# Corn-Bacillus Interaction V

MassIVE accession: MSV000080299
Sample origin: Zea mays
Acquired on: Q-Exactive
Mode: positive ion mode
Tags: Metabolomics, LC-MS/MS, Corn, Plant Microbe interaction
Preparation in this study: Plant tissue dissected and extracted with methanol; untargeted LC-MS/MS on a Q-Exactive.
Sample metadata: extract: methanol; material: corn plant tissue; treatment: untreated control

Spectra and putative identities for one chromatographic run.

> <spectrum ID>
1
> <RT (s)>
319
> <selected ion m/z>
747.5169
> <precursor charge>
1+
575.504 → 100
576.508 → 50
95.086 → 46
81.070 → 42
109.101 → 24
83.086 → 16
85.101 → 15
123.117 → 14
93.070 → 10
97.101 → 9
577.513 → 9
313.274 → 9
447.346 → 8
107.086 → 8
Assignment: Fragments: 575.504 C37H67O4+, 95.086 C7H11+, 81.070 C6H9+. C40H76O10P+; most likely C40H75O10P as [M+H]+. No structure assigned.

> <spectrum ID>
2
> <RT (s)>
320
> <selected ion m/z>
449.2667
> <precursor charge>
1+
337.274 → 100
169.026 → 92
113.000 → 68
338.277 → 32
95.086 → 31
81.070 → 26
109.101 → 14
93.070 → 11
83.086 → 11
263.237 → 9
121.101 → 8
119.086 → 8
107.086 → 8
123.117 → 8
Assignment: C22H42O7P+; most likely C22H41O7P as [M+H]+. No structure assigned.
Ranked candidates for C22H41O7P [M+H]+: 0.44 CCCCCC=CCC=CCCCCCCCC(=O)OCC(O)COP(=O)(O)OC; 0.05 CCCCCC=CCC=CCCCCCCCC(=O)OC(CO)COP(=O)(O)OC (in silico); 0.51 something else

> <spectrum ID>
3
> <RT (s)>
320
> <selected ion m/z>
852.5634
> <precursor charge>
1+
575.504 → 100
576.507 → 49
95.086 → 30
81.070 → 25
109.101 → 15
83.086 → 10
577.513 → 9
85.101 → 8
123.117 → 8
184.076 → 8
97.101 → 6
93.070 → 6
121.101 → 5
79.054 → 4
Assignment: Peaks explained: 575.504 C37H67O4+, 109.101 C8H13+, 95.086 C7H11+, 85.101 C6H13+, 83.086 C6H11+, 81.070 C6H9+. [M+NH4]+ of PI 34:2, C43H79O13P (rule-based lipid annotation).

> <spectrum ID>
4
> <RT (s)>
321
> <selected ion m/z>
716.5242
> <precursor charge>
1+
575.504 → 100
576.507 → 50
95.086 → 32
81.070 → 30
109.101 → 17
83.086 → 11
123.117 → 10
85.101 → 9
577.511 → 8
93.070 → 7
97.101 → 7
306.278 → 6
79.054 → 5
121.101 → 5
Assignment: Fragment formulas: 575.504 C37H67O4+, 95.086 C7H11+, 81.070 C6H9+. Lipid: PE 34:2 (C39H74NO8P, [M+H]+).

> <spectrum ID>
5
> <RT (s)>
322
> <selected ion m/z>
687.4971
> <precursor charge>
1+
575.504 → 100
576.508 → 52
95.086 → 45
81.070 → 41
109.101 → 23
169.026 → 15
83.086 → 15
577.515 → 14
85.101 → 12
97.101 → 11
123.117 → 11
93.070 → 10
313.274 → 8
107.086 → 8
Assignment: Fragments: 575.504 C37H67O4+, 109.101 C8H13+, 95.086 C7H11+, 81.070 C6H9+. C38H72O8P+; most likely C38H71O8P as [M+H]+. No structure assigned.
Ranked candidates for C38H71O8P [M+H]+: 0.30 CCCCCC=CCC=CCCCCCCCC(=O)OC(COC(=O)CCCCCCCCCCCCCCC)COP(=O)(O)OC; 0.05 CCCCCC=CCC=CCCCCCCCC(=O)OCC(COP(=O)(O)OC)OC(=O)CCCCCCCCCCCCCCC (in silico); 0.65 something else

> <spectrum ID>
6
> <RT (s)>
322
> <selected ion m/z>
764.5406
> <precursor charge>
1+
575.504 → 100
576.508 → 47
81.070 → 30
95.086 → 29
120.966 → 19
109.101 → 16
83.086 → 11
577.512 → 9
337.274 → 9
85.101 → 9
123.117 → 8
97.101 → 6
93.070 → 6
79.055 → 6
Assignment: Fragment formulas: 575.504 C37H67O4+, 109.101 C8H13+, 95.086 C7H11+, 81.070 C6H9+. Level 3: PG 34:2 | C40H75O10P | [M+NH4]+.

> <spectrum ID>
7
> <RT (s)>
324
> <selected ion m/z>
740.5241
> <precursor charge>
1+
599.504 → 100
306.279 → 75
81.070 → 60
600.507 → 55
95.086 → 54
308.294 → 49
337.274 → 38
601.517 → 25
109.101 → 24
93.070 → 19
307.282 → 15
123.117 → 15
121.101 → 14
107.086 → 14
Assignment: Peaks explained: 599.504 C39H67O4+, 337.274 C21H37O3+, 308.294 C20H38NO+, 306.279 C20H36NO+, 95.086 C7H11+, 81.070 C6H9+. Composition C41H75NO8P+; not identified further.

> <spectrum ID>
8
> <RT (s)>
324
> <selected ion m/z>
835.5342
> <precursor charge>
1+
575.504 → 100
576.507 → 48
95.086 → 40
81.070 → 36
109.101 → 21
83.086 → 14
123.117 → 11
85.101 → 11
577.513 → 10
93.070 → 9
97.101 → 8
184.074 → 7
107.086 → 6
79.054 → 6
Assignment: Fragments: 575.504 C37H67O4+, 95.086 C7H11+. C43H80O13P+; most likely C43H79O13P as [M+H]+. No structure assigned. Likely class: Glycerophospholipids.

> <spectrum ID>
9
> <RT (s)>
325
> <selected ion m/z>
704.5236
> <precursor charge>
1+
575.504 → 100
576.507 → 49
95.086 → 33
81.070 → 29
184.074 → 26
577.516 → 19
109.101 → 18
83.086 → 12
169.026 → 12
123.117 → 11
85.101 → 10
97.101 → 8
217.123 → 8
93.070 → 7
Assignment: Peaks explained: 575.504 C37H67O4+, 184.074 C5H15NO4P+, 109.101 C8H13+, 95.086 C7H11+, 83.086 C6H11+, 81.070 C6H9+. Composition C38H75NO8P+; not identified further.

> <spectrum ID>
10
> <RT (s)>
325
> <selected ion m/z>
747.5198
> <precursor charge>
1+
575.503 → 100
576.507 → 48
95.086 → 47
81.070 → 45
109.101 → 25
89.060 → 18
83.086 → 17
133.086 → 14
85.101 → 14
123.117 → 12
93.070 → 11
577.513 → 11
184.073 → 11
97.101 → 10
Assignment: Fragment formulas: 575.503 C37H67O4+, 95.086 C7H11+, 81.070 C6H9+. C40H76O10P+; most likely C40H75O10P as [M+H]+. No structure assigned.

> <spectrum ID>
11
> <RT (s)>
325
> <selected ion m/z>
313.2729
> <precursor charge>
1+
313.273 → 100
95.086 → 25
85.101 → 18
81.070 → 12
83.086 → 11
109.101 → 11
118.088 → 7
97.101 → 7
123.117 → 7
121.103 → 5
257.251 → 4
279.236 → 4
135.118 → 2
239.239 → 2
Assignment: Fragments: 95.086 C7H11+, 85.101 C6H13+, 81.070 C6H9+. Composition C19H37O3+; not identified further. Possibly formed in the source.

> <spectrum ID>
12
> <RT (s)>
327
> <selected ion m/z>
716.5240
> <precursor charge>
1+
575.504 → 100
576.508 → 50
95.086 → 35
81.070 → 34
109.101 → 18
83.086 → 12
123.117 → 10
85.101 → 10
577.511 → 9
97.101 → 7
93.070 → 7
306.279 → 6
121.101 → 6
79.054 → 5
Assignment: Fragments: 575.504 C37H67O4+, 95.086 C7H11+. phosphatidylethanolamine; PE 34:2; C39H74NO8P; [M+H]+.

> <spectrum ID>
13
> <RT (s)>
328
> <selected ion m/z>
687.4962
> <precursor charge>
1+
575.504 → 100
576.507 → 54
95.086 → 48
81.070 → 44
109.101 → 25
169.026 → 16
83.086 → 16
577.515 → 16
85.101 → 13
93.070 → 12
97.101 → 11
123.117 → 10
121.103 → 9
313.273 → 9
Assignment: Fragment formulas: 575.504 C37H67O4+, 95.086 C7H11+. C38H72O8P+; most likely C38H71O8P as [M+H]+. No structure assigned. Likely class: Glycerophospholipids.
Ranked candidates for C38H71O8P [M+H]+: 0.30 CCCCCC=CCC=CCCCCCCCC(=O)OC(COC(=O)CCCCCCCCCCCCCCC)COP(=O)(O)OC; 0.05 CCCCCC=CCC=CCCCCCCCC(=O)OCC(COP(=O)(O)OC)OC(=O)CCCCCCCCCCCCCCC (in silico); 0.65 something else

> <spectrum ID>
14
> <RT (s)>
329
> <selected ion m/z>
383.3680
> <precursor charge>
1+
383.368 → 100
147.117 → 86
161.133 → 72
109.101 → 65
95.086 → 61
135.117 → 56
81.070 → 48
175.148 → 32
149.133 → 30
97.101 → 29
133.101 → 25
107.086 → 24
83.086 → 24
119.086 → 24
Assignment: Fragments: 161.133 C12H17+, 147.117 C11H15+, 109.101 C8H13+. Composition C28H47+; not identified further.
Ranked candidates: 0.26 Campesterol, CC(C)C(C)CCC(C)C1CCC2C3CC=C4CC(O)CCC4(C)C3CCC12C as [M+H-H2O]+; 0.04 6alpha-hydroxycampestanol, CC(C)C(C)CCC(C)C1CCC2C3CC(O)C4CC(O)CCC4(C)C3CCC12C as [M+H-2H2O]+; 0.70 something else

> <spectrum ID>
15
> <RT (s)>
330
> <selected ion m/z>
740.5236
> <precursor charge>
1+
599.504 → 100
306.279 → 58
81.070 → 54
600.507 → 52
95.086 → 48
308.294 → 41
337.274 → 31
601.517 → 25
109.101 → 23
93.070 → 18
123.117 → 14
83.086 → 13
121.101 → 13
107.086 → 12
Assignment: Composition C41H75NO8P+; not identified further.

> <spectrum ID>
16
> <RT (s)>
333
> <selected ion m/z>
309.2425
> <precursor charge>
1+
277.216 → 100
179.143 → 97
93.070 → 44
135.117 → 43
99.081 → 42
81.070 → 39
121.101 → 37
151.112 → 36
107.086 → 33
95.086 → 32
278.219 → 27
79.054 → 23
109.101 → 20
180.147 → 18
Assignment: Main product ions: 277.216 C18H29O2+, 179.143 C12H19O+, 135.117 C10H15+, 93.070 C7H9+. Composition C19H33O3+; not identified further. Likely class: Fatty Acyls.

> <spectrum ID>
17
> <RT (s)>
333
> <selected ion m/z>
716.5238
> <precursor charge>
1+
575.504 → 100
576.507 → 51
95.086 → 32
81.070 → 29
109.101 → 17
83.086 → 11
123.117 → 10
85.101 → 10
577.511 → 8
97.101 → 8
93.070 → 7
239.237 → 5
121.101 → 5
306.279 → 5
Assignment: Main product ions: 575.504 C37H67O4+, 95.086 C7H11+, 81.070 C6H9+. [M+H]+ of PE 34:2, C39H74NO8P (rule-based lipid annotation).

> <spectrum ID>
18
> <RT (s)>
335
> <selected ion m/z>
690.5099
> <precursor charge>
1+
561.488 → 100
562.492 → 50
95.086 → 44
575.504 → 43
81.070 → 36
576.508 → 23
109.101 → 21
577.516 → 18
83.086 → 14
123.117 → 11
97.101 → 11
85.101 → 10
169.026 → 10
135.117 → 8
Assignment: Main product ions: 561.488 C36H65O4+, 109.101 C8H13+, 95.086 C7H11+, 81.070 C6H9+. Composition C37H73NO8P+; not identified further.

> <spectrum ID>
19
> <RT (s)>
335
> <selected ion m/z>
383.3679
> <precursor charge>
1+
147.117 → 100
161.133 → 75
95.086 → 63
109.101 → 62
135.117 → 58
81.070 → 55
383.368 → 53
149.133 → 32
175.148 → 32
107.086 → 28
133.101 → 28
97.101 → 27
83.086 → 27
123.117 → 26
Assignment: Assigned ions: 161.133 C12H17+, 147.117 C11H15+, 109.101 C8H13+, 95.086 C7H11+. Composition C28H47+; not identified further. Likely class: Steroids and steroid derivatives.
Ranked candidates: 0.26 Campesterol, CC(C)C(C)CCC(C)C1CCC2C3CC=C4CC(O)CCC4(C)C3CCC12C as [M+H-H2O]+; 0.04 6alpha-hydroxycampestanol, CC(C)C(C)CCC(C)C1CCC2C3CC(O)C4CC(O)CCC4(C)C3CCC12C as [M+H-2H2O]+; 0.70 something else

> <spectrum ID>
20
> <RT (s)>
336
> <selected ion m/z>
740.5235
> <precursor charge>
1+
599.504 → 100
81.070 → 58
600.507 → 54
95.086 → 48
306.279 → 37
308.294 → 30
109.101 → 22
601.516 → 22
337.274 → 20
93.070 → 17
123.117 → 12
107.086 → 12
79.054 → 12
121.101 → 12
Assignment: Main product ions: 599.504 C39H67O4+, 81.070 C6H9+. Composition C41H75NO8P+; not identified further.

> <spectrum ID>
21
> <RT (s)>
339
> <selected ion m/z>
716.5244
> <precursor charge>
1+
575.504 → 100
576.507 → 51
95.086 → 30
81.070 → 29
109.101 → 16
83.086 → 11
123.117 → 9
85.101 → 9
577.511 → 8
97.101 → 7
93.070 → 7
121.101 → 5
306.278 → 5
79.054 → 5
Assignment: Fragments: 575.504 C37H67O4+, 123.117 C9H15+, 109.101 C8H13+, 95.086 C7H11+, 83.086 C6H11+, 81.070 C6H9+. Fragments are those of a phosphatidylethanolamine. Mass fits PE 34:2, C39H74NO8P, as [M+H]+.

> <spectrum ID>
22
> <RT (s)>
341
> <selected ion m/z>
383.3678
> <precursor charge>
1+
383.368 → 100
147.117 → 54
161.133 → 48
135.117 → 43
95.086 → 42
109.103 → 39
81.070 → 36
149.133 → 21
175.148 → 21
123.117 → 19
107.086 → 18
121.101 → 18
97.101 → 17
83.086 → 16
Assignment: Fragment formulas: 161.133 C12H17+, 147.117 C11H15+, 135.117 C10H15+, 95.086 C7H11+. Composition C28H47+; not identified further.
Ranked candidates: 0.26 Campesterol, CC(C)C(C)CCC(C)C1CCC2C3CC=C4CC(O)CCC4(C)C3CCC12C as [M+H-H2O]+; 0.04 6alpha-hydroxycampestanol, CC(C)C(C)CCC(C)C1CCC2C3CC(O)C4CC(O)CCC4(C)C3CCC12C as [M+H-2H2O]+; 0.70 something else

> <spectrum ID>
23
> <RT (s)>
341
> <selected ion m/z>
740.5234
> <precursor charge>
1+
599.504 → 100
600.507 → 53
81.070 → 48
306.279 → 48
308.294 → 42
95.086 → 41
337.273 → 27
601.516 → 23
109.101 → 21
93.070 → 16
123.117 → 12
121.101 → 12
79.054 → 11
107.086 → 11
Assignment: Main product ions: 599.504 C39H67O4+, 306.279 C20H36NO+, 81.070 C6H9+. Composition C41H75NO8P+; not identified further.

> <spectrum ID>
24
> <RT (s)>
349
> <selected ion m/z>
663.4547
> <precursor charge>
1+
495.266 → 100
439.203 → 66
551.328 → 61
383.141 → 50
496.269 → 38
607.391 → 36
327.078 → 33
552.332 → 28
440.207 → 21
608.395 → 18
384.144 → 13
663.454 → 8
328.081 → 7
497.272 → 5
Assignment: Fragments: 551.328 C34H48O4P+, 495.266 C30H40O4P+, 439.203 C26H32O4P+. C42H63O4P, seen as [M+H]+. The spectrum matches Tris(2,4-di-tert-butylphenyl)phosphate, CC(C)(C)c1ccc(OP(=O)(Oc2ccc(C(C)(C)C)cc2C(C)(C)C)Oc2ccc(C(C)(C)C)cc2C(C)(C)C)c(C(C)(C)C)c1 (MSI level 2).

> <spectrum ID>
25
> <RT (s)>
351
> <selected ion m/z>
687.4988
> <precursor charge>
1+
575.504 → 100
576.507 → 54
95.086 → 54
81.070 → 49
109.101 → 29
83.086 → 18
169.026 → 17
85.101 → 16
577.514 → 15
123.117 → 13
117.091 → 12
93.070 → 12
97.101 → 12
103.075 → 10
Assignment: Assigned ions: 575.504 C37H67O4+, 95.086 C7H11+. C38H72O8P+; most likely C38H71O8P as [M+H]+. No structure assigned.
Ranked candidates for C38H71O8P [M+H]+: 0.30 CCCCCC=CCC=CCCCCCCCC(=O)OC(COC(=O)CCCCCCCCCCCCCCC)COP(=O)(O)OC; 0.05 CCCCCC=CCC=CCCCCCCCC(=O)OCC(COP(=O)(O)OC)OC(=O)CCCCCCCCCCCCCCC (in silico); 0.65 something else

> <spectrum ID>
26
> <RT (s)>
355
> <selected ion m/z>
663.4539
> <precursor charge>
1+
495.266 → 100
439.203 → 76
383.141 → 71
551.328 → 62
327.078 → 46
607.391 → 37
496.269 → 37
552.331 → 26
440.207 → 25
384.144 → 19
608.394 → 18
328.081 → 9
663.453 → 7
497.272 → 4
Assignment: Main product ions: 495.266 C30H40O4P+, 439.203 C26H32O4P+. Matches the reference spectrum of Tris(2,4-di-tert-butylphenyl)phosphate. Formula C42H63O4P, ion [M+H]+, structure P(=O)(Oc1ccc(C(C)(C)C)cc1C(C)(C)C)(Oc1ccc(C(C)(C)C)cc1C(C)(C)C)Oc1ccc(C(C)(C)C)cc1C(C)(C)C.

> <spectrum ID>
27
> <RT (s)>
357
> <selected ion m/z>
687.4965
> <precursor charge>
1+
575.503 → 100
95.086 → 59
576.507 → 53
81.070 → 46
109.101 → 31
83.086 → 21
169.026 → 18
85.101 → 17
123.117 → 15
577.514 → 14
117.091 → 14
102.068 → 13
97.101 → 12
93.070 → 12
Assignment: Fragment formulas: 575.503 C37H67O4+, 169.026 C4H10O5P+, 109.101 C8H13+, 95.086 C7H11+, 83.086 C6H11+, 81.070 C6H9+. C38H72O8P+; most likely C38H71O8P as [M+H]+. No structure assigned.
Ranked candidates for C38H71O8P [M+H]+: 0.30 CCCCCC=CCC=CCCCCCCCC(=O)OC(COC(=O)CCCCCCCCCCCCCCC)COP(=O)(O)OC; 0.05 CCCCCC=CCC=CCCCCCCCC(=O)OCC(COP(=O)(O)OC)OC(=O)CCCCCCCCCCCCCCC (in silico); 0.65 something else

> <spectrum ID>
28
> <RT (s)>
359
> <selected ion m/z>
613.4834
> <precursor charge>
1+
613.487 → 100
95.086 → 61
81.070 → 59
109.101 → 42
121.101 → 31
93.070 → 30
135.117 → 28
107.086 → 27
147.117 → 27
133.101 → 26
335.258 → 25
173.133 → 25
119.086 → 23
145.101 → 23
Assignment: Peaks explained: 135.117 C10H15+, 121.101 C9H13+, 109.101 C8H13+, 95.086 C7H11+, 93.070 C7H9+, 81.070 C6H9+. Level 3: C39H64O5 | [M+H]+ | DG 18:3_18:3 or isomer.

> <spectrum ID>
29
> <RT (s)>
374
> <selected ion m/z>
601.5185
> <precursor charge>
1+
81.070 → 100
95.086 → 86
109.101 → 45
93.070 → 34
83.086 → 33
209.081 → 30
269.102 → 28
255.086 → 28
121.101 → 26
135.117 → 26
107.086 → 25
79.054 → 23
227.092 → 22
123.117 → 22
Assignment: Main product ions: 95.086 C7H11+, 81.070 C6H9+. C39H69O4+; most likely C39H70O5 as [M+H-H2O]+. No structure assigned. Likely class: Glycerolipids.

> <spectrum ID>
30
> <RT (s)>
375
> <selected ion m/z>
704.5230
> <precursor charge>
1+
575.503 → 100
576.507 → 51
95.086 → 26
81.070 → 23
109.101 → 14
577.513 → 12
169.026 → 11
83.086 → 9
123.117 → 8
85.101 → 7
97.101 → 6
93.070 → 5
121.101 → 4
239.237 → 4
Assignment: Fragment formulas: 575.503 C37H67O4+, 109.101 C8H13+, 95.086 C7H11+, 81.070 C6H9+. Composition C38H75NO8P+; not identified further.

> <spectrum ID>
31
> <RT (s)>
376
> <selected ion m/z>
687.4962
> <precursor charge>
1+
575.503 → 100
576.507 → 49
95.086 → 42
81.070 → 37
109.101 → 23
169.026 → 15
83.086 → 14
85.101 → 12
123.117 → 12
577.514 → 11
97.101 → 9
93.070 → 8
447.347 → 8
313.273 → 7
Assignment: Assigned ions: 575.503 C37H67O4+, 95.086 C7H11+, 81.070 C6H9+. C38H72O8P+; most likely C38H71O8P as [M+H]+. No structure assigned. Likely class: Glycerophospholipids.
Ranked candidates for C38H71O8P [M+H]+: 0.30 CCCCCC=CCC=CCCCCCCCC(=O)OC(COC(=O)CCCCCCCCCCCCCCC)COP(=O)(O)OC; 0.05 CCCCCC=CCC=CCCCCCCCC(=O)OCC(COP(=O)(O)OC)OC(=O)CCCCCCCCCCCCCCC (in silico); 0.65 something else

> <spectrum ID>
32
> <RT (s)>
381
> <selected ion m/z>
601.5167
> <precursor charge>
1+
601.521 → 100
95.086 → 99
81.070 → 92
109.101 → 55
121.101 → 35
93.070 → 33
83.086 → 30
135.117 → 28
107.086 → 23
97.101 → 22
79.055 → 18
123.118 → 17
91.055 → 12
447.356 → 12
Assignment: C39H69O4+; most likely C39H70O5 as [M+H-H2O]+. No structure assigned. Likely class: Glycerolipids.

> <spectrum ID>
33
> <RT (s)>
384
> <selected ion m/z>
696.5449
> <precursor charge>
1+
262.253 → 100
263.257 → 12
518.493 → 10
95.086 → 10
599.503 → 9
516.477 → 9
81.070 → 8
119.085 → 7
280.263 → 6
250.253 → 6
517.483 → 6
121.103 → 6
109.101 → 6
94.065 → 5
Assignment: Fragments: 119.085 C9H11+, 95.086 C7H11+, 81.070 C6H9+. Level 4: C39H66FN9O | [M+H]+.
